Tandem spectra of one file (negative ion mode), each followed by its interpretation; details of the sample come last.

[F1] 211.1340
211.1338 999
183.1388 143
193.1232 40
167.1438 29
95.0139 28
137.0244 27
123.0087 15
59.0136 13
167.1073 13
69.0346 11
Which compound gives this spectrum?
Composition C12H19O3-; not identified further. Estimated probability 1.00. Collision energy 27.5.
Fragment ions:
- 211.1338 = C12H19O3- (precursor)
- 193.1232 = C12H17O2- (loss of H2O)
- 183.1388 = C11H19O2- (loss of CO)
- 167.1438 = C11H19O- (loss of CO2)
- 167.1073 = C10H15O2- (loss of C2H4O)
- 95.0139 = C5H3O2-
- 69.0346 = C4H5O-
- 59.0136 = C2H3O2-

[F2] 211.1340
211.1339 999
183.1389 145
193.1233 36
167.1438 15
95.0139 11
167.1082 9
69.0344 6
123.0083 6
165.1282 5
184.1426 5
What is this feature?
Composition C12H19O3-; not identified further. Likely class: Fatty Acyls. Estimated probability 1.00. Collision energy 27.5.
Fragment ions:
- 211.1339 = C12H19O3- (precursor)
- 193.1233 = C12H17O2- (loss of H2O)
- 183.1389 = C11H19O2- (loss of CO)
- 167.1438 = C11H19O- (loss of CO2)
- 167.1082 = C10H15O2- (loss of C2H4O)
- 95.0139 = C5H3O2-
- 69.0344 = C4H5O-

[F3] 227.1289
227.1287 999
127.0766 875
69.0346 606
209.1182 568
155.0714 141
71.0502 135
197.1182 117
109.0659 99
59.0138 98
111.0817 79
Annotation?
Composition C12H19O4-; not identified further. Estimated probability 1.00. Collision energy 27.5.
Fragment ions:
- 227.1287 = C12H19O4- (precursor)
- 209.1182 = C12H17O3- (loss of H2O)
- 197.1182 = C11H17O3- (loss of CH2O)
- 155.0714 = C8H11O3- (loss of C4H8O)
- 127.0766 = C7H11O2-
- 111.0817 = C7H11O-
- 109.0659 = C7H9O-
- 71.0502 = C4H7O-
- 69.0346 = C4H5O-
- 59.0138 = C2H3O2-

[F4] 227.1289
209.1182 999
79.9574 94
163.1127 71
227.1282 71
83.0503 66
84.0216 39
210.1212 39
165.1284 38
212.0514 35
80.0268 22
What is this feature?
Composition C12H19O4-; not identified further. Estimated probability 1.00. Collision energy 27.5.
Fragment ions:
- 227.1282 = C12H19O4- (precursor)
- 209.1182 = C12H17O3- (loss of H2O)
- 163.1127 = C11H15O- (loss of CH2O2 + H2O)
- 83.0503 = C5H7O-

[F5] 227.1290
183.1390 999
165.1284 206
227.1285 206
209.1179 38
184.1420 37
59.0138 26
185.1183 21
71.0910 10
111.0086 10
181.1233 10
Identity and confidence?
Composition C12H19O4-; not identified further. Likely class: Fatty Acyls. Estimated probability 1.00. Collision energy 27.5.
Fragment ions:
- 227.1285 = C12H19O4- (precursor)
- 183.1390 = C11H19O2- (loss of CO2)
- 165.1284 = C11H17O- (loss of CH2O3)

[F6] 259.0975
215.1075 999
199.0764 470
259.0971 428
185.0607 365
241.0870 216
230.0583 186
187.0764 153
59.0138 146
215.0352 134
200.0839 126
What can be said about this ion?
Composition C15H15O4-; not identified further. Estimated probability 1.00. Collision energy 27.5.
Fragment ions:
- 259.0971 = C15H15O4- (precursor)
- 241.0870 = C15H13O3- (loss of H2O)
- 230.0583 = C13H10O4-•
- 215.1075 = C14H15O2- (loss of CO2)
- 215.0352 = C12H7O4- (loss of C3H8)
- 200.0839 = C13H12O2-•
- 199.0764 = C13H11O2- (loss of C2H4O2)
- 187.0764 = C12H11O2- (loss of C3H4O2)
- 185.0607 = C12H9O2- (loss of C3H6O2)
- 59.0138 = C2H3O2-

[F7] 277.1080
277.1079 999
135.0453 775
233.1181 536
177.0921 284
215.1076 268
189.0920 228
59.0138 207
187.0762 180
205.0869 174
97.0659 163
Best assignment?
C15H17O5-; most likely C15H18O5 as [M-H]-. No structure assigned. Estimated probability 0.99. Collision energy 27.5.
Fragment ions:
- 277.1079 = C15H17O5- (precursor)
- 233.1181 = C14H17O3- (loss of CO2)
- 215.1076 = C14H15O2- (loss of CH2O3)
- 205.0869 = C12H13O3- (loss of C3H4O2)
- 189.0920 = C12H13O2- (loss of C3H4O3)
- 187.0762 = C12H11O2- (loss of C3H6O3)
- 177.0921 = C11H13O2-
- 135.0453 = C8H7O2-
- 97.0659 = C6H9O-
- 59.0138 = C2H3O2-

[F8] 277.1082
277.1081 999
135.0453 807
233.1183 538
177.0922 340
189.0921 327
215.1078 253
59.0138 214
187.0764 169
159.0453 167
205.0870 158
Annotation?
C15H17O5-; most likely C15H18O5 as [M-H]-. No structure assigned. Estimated probability 0.99. Collision energy 27.5.
Fragment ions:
- 277.1081 = C15H17O5- (precursor)
- 233.1183 = C14H17O3- (loss of CO2)
- 215.1078 = C14H15O2- (loss of CH2O3)
- 205.0870 = C12H13O3- (loss of C3H4O2)
- 189.0921 = C12H13O2- (loss of C3H4O3)
- 187.0764 = C12H11O2- (loss of C3H6O3)
- 177.0922 = C11H13O2-
- 159.0453 = C10H7O2-
- 135.0453 = C8H7O2-
- 59.0138 = C2H3O2-

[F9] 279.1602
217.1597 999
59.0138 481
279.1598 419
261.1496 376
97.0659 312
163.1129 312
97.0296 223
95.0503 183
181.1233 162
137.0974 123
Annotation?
C16H23O4-; most likely C16H24O4 as [M-H]-. No structure assigned. Estimated probability 0.99. Collision energy 27.5.
Fragment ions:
- 279.1598 = C16H23O4- (precursor)
- 261.1496 = C16H21O3- (loss of H2O)
- 217.1597 = C15H21O- (loss of CH2O3)
- 181.1233 = C11H17O2- (loss of C5H6O2)
- 163.1129 = C11H15O-
- 137.0974 = C9H13O-
- 97.0659 = C6H9O-
- 97.0296 = C5H5O2-
- 95.0503 = C6H7O-
- 59.0138 = C2H3O2-

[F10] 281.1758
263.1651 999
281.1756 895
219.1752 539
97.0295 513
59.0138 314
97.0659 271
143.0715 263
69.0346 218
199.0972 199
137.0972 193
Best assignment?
Composition C16H25O4-; not identified further. Estimated probability 1.00. Collision energy 27.5.
Fragment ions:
- 281.1756 = C16H25O4- (precursor)
- 263.1651 = C16H23O3- (loss of H2O)
- 219.1752 = C15H23O- (loss of CH2O3)
- 199.0972 = C10H15O4- (loss of C6H10)
- 143.0715 = C7H11O3-
- 137.0972 = C9H13O-
- 97.0659 = C6H9O-
- 97.0295 = C5H5O2-
- 69.0346 = C4H5O-
- 59.0138 = C2H3O2-

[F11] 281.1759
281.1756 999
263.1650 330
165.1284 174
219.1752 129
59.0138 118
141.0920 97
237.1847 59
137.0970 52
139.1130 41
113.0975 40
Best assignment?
Composition C16H25O4-; not identified further. Likely class: Fatty Acyls. Estimated probability 1.00. Collision energy 27.5.
Fragment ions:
- 281.1756 = C16H25O4- (precursor)
- 263.1650 = C16H23O3- (loss of H2O)
- 219.1752 = C15H23O- (loss of CH2O3)
- 165.1284 = C11H17O-
- 141.0920 = C8H13O2-
- 139.1130 = C9H15O-
- 137.0970 = C9H13O-
- 113.0975 = C7H13O-
- 59.0138 = C2H3O2-

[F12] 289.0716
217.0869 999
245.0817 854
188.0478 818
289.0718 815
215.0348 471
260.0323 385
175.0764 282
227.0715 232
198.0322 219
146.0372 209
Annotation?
Composition C15H13O6-; not identified further. Estimated probability 1.00. Collision energy 27.5.
Fragment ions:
- 289.0718 = C15H13O6- (precursor)
- 245.0817 = C14H13O4- (loss of CO2)
- 227.0715 = C14H11O3- (loss of CH2O3)
- 217.0869 = C13H13O3- (loss of C2O3)
- 215.0348 = C12H7O4- (loss of C3H6O2)
- 188.0478 = C11H8O3-•
- 175.0764 = C11H11O2-
- 146.0372 = C9H6O2-•

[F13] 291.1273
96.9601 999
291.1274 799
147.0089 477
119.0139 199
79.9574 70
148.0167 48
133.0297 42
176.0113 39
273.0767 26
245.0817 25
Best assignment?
C13H23O5S-; most likely C13H24O5S as [M-H]-. No structure assigned. Estimated probability 0.98. Collision energy 27.5.
Fragment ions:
- 291.1274 = C13H23O5S- (precursor)
- 133.0297 = C8H5O2-
- 96.9601 = HO4S-

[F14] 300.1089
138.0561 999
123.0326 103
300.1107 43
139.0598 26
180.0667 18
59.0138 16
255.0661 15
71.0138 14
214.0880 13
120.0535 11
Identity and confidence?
Composition C13H18NO7-; not identified further. Estimated probability 1.00. Collision energy 27.5.
Fragment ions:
- 300.1107 = C13H18NO7- (precursor)
- 138.0561 = C7H8NO2-
- 123.0326 = C6H5NO2-•

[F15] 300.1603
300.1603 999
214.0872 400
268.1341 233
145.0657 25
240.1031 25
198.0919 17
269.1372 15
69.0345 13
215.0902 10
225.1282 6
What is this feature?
Level 2: Spirotetramat BYI08330-enol | C18H23NO3 | [M-H]- | COC1CCC2(CC1)NC(=O)C(c1cc(C)ccc1C)=C2O Ambiguous: COC1CCC2(CC1)NC(=O)C(c1cc(C)ccc1C)C2=O fits too. Collision energy 27.5.
Fragment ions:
- 300.1603 = C18H22NO3- (precursor)
- 268.1341 = C17H18NO2- (loss of CH4O)
- 240.1031 = C15H14NO2- (loss of C3H8O)
- 225.1282 = C16H17O- (loss of C2H5NO2)
- 214.0872 = C13H12NO2- (loss of C5H10O)
- 145.0657 = C10H9O-
- 69.0345 = C4H5O-

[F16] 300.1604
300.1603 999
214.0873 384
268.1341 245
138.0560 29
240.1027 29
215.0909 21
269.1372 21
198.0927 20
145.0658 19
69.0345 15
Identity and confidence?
C18H23NO3, seen as [M-H]-. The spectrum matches Spirotetramat BYI08330-enol, COC1CCC2(CC1)NC(=O)C(c1cc(C)ccc1C)=C2O (MSI level 2). Ambiguous: COC1CCC2(CC1)NC(=O)C(c1cc(C)ccc1C)C2=O fits too. Collision energy 27.5.
Fragment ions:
- 300.1603 = C18H22NO3- (precursor)
- 268.1341 = C17H18NO2- (loss of CH4O)
- 240.1027 = C15H14NO2- (loss of C3H8O)
- 214.0873 = C13H12NO2- (loss of C5H10O)
- 198.0927 = C13H12NO-
- 145.0658 = C10H9O-
- 69.0345 = C4H5O-

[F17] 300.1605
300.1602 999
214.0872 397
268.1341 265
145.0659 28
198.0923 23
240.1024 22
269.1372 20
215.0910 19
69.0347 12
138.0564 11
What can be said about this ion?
Putatively Spirotetramat BYI08330-enol (C18H23NO3, [M-H]-): COC1CCC2(CC1)NC(=O)C(c1cc(C)ccc1C)=C2O Ambiguous: COC1CCC2(CC1)NC(=O)C(c1cc(C)ccc1C)C2=O fits too. Collision energy 27.5.
Fragment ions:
- 300.1602 = C18H22NO3- (precursor)
- 268.1341 = C17H18NO2- (loss of CH4O)
- 214.0872 = C13H12NO2- (loss of C5H10O)
- 198.0923 = C13H12NO-
- 145.0659 = C10H9O-
- 69.0347 = C4H5O-

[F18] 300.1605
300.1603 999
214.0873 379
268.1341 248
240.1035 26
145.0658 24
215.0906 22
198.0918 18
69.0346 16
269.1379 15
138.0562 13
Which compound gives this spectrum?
C18H23NO3, seen as [M-H]-. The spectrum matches Spirotetramat BYI08330-enol, Cc1ccc(C)c(C2=C(O)C3(CCC(OC)CC3)NC2=O)c1 (MSI level 2). The spectrum does not separate it from COC1CCC2(CC1)NC(=O)C(c1cc(C)ccc1C)C2=O. Collision energy 27.5.
Fragment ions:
- 300.1603 = C18H22NO3- (precursor)
- 268.1341 = C17H18NO2- (loss of CH4O)
- 240.1035 = C15H14NO2- (loss of C3H8O)
- 214.0873 = C13H12NO2- (loss of C5H10O)
- 145.0658 = C10H9O-
- 69.0346 = C4H5O-

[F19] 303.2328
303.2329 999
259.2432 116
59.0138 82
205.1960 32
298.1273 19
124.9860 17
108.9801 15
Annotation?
Composition C20H31O2-; not identified further. Likely class: Fatty Acyls. Estimated probability 1.00. Collision energy 27.5.
Fragment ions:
- 303.2329 = C20H31O2- (precursor)
- 259.2432 = C19H31- (loss of CO2)
- 205.1960 = C15H25- (loss of C5H6O2)
- 59.0138 = C2H3O2-

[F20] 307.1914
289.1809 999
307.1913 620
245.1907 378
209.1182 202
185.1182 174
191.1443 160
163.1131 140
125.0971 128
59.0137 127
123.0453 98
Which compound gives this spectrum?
C18H27O4-; most likely C18H28O4 as [M-H]-. No structure assigned. Estimated probability 0.99. Collision energy 27.5.
Fragment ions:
- 307.1913 = C18H27O4- (precursor)
- 289.1809 = C18H25O3- (loss of H2O)
- 245.1907 = C17H25O- (loss of CH2O3)
- 209.1182 = C12H17O3- (loss of C6H10O)
- 191.1443 = C13H19O-
- 185.1182 = C10H17O3-
- 163.1131 = C11H15O-
- 125.0971 = C8H13O-
- 123.0453 = C7H7O2-
- 59.0137 = C2H3O2-

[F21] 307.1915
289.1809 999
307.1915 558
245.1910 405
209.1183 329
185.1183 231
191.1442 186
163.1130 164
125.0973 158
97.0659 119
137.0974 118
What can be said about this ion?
C18H27O4-; most likely C18H28O4 as [M-H]-. No structure assigned. Estimated probability 1.00. Collision energy 27.5.
Fragment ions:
- 307.1915 = C18H27O4- (precursor)
- 289.1809 = C18H25O3- (loss of H2O)
- 245.1910 = C17H25O- (loss of CH2O3)
- 209.1183 = C12H17O3- (loss of C6H10O)
- 191.1442 = C13H19O-
- 185.1183 = C10H17O3-
- 163.1130 = C11H15O-
- 137.0974 = C9H13O-
- 125.0973 = C8H13O-
- 97.0659 = C6H9O-

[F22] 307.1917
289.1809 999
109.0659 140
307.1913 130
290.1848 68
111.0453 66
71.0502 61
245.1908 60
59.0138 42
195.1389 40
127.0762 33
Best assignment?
C18H27O4-; most likely C18H28O4 as [M-H]-. No structure assigned. Estimated probability 1.00. Collision energy 27.5.
Structure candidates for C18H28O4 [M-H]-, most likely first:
- 8-[2-oxo-5-[(E)-3-oxopent-1-enyl]cyclopentyl]octanoic acid, CCC(=O)C=CC1CCC(=O)C1CCCCCCCC(=O)O (22%)
- other (78%)
Fragment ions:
- 307.1913 = C18H27O4- (precursor)
- 289.1809 = C18H25O3- (loss of H2O)
- 245.1908 = C17H25O- (loss of CH2O3)
- 195.1389 = C12H19O2-
- 111.0453 = C6H7O2-
- 109.0659 = C7H9O-
- 71.0502 = C4H7O-
- 59.0138 = C2H3O2-

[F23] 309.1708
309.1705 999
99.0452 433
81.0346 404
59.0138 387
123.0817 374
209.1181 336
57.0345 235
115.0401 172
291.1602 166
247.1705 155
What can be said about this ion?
C17H25O5-; most likely C17H26O5 as [M-H]-. No structure assigned. Estimated probability 1.00. Collision energy 27.5.
Fragment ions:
- 309.1705 = C17H25O5- (precursor)
- 291.1602 = C17H23O4- (loss of H2O)
- 247.1705 = C16H23O2- (loss of CH2O3)
- 209.1181 = C12H17O3-
- 123.0817 = C8H11O-
- 115.0401 = C5H7O3-
- 99.0452 = C5H7O2-
- 81.0346 = C5H5O-
- 59.0138 = C2H3O2-
- 57.0345 = C3H5O-

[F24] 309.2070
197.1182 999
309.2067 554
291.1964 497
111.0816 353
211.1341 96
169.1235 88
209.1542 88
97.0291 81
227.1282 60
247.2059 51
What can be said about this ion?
Composition C18H29O4-; not identified further. Estimated probability 1.00. Collision energy 27.5.
Fragment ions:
- 309.2067 = C18H29O4- (precursor)
- 291.1964 = C18H27O3- (loss of H2O)
- 211.1341 = C12H19O3- (loss of C6H10O)
- 209.1542 = C13H21O2-
- 197.1182 = C11H17O3-
- 169.1235 = C10H17O2-
- 111.0816 = C7H11O-
- 97.0291 = C5H5O2-

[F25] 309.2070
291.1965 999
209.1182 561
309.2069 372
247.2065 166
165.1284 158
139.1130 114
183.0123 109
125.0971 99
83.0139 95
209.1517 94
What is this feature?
Composition C18H29O4-; not identified further. Likely class: Fatty Acyls. Estimated probability 1.00. Collision energy 27.5.
Fragment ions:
- 309.2069 = C18H29O4- (precursor)
- 291.1965 = C18H27O3- (loss of H2O)
- 247.2065 = C17H27O- (loss of CH2O3)
- 209.1182 = C12H17O3-
- 165.1284 = C11H17O-
- 139.1130 = C9H15O-
- 125.0971 = C8H13O-
- 83.0139 = C4H3O2-

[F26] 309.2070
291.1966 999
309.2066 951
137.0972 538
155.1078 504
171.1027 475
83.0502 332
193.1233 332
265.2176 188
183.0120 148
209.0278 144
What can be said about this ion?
Composition C18H29O4-; not identified further. Estimated probability 1.00. Collision energy 27.5.
Fragment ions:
- 309.2066 = C18H29O4- (precursor)
- 291.1966 = C18H27O3- (loss of H2O)
- 265.2176 = C17H29O2- (loss of CO2)
- 193.1233 = C12H17O2-
- 171.1027 = C9H15O3-
- 155.1078 = C9H15O2-
- 137.0972 = C9H13O-
- 83.0502 = C5H7O-

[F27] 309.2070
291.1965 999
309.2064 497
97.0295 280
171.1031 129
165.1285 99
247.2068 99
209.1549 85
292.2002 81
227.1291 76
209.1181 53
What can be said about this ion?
Composition C18H29O4-; not identified further. Estimated probability 1.00. Collision energy 27.5.
Fragment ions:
- 309.2064 = C18H29O4- (precursor)
- 291.1965 = C18H27O3- (loss of H2O)
- 247.2068 = C17H27O- (loss of CH2O3)
- 227.1291 = C12H19O4- (loss of C6H10)
- 209.1549 = C13H21O2-
- 209.1181 = C12H17O3-
- 171.1031 = C9H15O3-
- 165.1285 = C11H17O-
- 97.0295 = C5H5O2-

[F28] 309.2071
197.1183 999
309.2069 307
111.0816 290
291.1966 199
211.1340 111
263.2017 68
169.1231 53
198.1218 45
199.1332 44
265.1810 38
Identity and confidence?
Composition C18H29O4-; not identified further. Estimated probability 1.00. Collision energy 27.5.
Fragment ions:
- 309.2069 = C18H29O4- (precursor)
- 291.1966 = C18H27O3- (loss of H2O)
- 263.2017 = C17H27O2- (loss of CH2O2)
- 211.1340 = C12H19O3- (loss of C6H10O)
- 197.1183 = C11H17O3-
- 169.1231 = C10H17O2-
- 111.0816 = C7H11O-

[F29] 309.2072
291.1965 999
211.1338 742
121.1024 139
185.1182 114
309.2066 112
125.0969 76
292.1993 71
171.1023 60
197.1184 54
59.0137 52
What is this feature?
Composition C18H29O4-; not identified further. Likely class: Fatty Acyls. Estimated probability 1.00. Collision energy 27.5.
Fragment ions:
- 309.2066 = C18H29O4- (precursor)
- 291.1965 = C18H27O3- (loss of H2O)
- 211.1338 = C12H19O3- (loss of C6H10O)
- 197.1184 = C11H17O3-
- 185.1182 = C10H17O3-
- 171.1023 = C9H15O3-
- 125.0969 = C8H13O-
- 121.1024 = C9H13-
- 59.0137 = C2H3O2-

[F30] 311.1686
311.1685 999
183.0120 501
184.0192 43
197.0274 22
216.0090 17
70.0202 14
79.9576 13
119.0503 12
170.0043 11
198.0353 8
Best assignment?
C17H27O3S-; most likely C17H28O3S as [M-H]-. No structure assigned. Likely class: Benzene and substituted derivatives. Estimated probability 0.99. Collision energy 27.5.
Structure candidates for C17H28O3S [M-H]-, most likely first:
- 4-undecan-3-ylbenzenesulfonic acid, CCCCCCCCC(CC)c1ccc(S(=O)(=O)O)cc1 (13%)
- 4-undecan-6-ylbenzenesulfonic acid, CCCCCC(CCCCC)c1ccc(S(=O)(=O)O)cc1 (11%)
- C11-LAS, CCCCCCC(CCCC)c1ccc(S(=O)(=O)O)cc1 (7%)
- 4-undecan-2-ylbenzenesulfonic acid, CCCCCCCCCC(C)c1ccc(S(=O)(=O)O)cc1 (7%)
- other (62%)
Fragment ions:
- 311.1685 = C17H27O3S- (precursor)
- 197.0274 = C9H9O3S-
- 183.0120 = C8H7O3S-

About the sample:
Organism listed for the study: Adiantum capillus-veneris
MS platform: Q Exactive
Study: Reference metabolome of Adiantum capillus-veneris, several tissues, redundant spectra removed
